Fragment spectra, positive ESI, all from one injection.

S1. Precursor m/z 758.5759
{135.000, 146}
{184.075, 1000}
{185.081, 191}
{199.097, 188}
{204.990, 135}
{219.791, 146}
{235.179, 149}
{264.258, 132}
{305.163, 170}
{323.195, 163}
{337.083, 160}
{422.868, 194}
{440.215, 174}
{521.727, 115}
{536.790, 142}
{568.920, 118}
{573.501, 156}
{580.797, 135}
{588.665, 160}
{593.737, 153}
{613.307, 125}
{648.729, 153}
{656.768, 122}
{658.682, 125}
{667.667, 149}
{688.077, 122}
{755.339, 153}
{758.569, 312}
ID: [M+H]+ of PC 34:2, C42H80NO8P (rule-based lipid annotation). Only the total of carbons and double bonds is known. Retention 7.2 min.
Annotated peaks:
758.569 = C42H81NO8P+ precursor
573.501 = C34H70O4P+
305.163 = C17H23NO4+•
204.990 = C6H6O6P+
199.097 = C10H15O4+
184.075 = C5H15NO4P+

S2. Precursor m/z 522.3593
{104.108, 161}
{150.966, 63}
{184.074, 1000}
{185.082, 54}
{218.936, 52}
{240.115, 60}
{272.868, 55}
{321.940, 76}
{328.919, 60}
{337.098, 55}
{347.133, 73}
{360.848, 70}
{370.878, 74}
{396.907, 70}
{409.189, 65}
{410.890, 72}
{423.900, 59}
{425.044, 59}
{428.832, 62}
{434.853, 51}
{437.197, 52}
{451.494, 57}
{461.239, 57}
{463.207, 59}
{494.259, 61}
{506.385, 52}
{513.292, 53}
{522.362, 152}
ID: Fragments are those of a lysophosphatidylcholine. Mass fits LPC 18:1, C26H52NO7P, as [M+H]+. Retention 6.4 min.
Annotated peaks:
522.362 = C26H53NO7P+ precursor
185.082 = C9H13O4+
184.074 = C5H15NO4P+
104.108 = C5H14NO+

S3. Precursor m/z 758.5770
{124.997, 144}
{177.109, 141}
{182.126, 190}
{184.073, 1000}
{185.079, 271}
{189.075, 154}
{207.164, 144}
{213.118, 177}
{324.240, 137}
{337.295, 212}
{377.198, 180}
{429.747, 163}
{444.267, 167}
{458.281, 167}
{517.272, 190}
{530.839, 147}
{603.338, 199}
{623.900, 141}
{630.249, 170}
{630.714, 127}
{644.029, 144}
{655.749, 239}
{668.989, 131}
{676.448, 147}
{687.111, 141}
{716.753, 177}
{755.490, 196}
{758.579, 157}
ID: phosphatidylcholine; PC 34:2; C42H80NO8P; [M+H]+. Only the total of carbons and double bonds is known. Retention 7.5 min.
Annotated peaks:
758.579 = C42H81NO8P+ precursor
458.281 = C24H43O6P+•
444.267 = C23H41O6P+•
207.164 = C13H21NO+•
184.073 = C5H15NO4P+

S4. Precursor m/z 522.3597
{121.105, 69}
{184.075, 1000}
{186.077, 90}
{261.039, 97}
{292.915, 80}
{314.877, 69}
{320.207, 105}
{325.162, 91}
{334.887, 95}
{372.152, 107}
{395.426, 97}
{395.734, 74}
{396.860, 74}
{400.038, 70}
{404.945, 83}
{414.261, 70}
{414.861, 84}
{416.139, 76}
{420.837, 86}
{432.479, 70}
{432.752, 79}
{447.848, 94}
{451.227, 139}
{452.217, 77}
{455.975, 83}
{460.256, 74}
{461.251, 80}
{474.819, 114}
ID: The ion is C26H53NO7P+. Retention 6.4 min.
Annotated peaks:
184.075 = C5H15NO4P+

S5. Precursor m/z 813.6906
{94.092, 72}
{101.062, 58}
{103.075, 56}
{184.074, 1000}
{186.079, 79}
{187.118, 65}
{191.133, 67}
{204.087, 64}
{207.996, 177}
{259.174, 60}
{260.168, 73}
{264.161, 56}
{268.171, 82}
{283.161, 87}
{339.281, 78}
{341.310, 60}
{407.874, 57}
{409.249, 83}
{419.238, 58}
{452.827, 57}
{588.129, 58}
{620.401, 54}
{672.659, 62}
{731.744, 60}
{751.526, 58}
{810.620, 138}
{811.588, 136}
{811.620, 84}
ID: Fragments are those of a sphingomyelin. Mass fits SM 42:2;O2, C47H93N2O6P, as [M+H]+. Retention 8.2 min.
Annotated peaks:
339.281 = C23H35N2+
268.171 = C18H22NO+
264.161 = C15H22NO3+
184.074 = C5H15NO4P+

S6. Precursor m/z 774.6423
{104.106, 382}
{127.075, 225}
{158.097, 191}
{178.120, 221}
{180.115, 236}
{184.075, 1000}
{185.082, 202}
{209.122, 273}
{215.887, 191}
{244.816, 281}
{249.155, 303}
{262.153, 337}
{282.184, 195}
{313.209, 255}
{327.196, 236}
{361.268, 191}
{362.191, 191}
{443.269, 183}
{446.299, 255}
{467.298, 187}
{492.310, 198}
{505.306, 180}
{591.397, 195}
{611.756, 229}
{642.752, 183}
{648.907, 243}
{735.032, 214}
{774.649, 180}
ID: Level 3: PC O-36:1 | C44H88NO7P | [M+H]+. Retention 8.2 min.
Annotated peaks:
774.649 = C44H89NO7P+ precursor
492.310 = C24H47NO7P+
282.184 = C12H29NO4P+
209.122 = C15H15N+•
185.082 = C9H13O4+
184.075 = C5H15NO4P+
180.115 = C11H16O2+•
158.097 = C11H12N+
127.075 = C7H11O2+

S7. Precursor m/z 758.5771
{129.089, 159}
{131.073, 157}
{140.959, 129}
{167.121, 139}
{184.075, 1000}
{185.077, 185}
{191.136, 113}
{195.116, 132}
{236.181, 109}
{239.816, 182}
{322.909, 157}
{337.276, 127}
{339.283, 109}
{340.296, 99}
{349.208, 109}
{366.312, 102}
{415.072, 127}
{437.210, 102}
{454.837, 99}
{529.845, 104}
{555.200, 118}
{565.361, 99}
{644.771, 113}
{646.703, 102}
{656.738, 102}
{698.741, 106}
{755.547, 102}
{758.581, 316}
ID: phosphatidylcholine; PC 34:2; C42H80NO8P; [M+H]+. Retention 7.7 min.
Annotated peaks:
758.581 = C42H81NO8P+ precursor
337.276 = C21H37O3+
195.116 = C8H20O3P+
184.075 = C5H15NO4P+
140.959 = CH2O6P+
131.073 = C9H9N+•

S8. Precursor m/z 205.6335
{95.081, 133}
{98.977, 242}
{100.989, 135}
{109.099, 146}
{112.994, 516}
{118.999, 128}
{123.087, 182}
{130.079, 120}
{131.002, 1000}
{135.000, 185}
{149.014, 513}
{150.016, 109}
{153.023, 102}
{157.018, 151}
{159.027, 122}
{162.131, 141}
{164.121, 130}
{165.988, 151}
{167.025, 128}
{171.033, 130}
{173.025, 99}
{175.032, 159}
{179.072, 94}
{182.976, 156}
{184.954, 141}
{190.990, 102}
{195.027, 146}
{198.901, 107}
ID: Unassigned. Retention 7.7 min.

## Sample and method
Source: Homo sapiens
Mass spectrometer: maXis
Preparation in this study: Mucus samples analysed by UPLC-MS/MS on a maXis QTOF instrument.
Material: sinus mucus
Title: CF sinusitis samples
Accession: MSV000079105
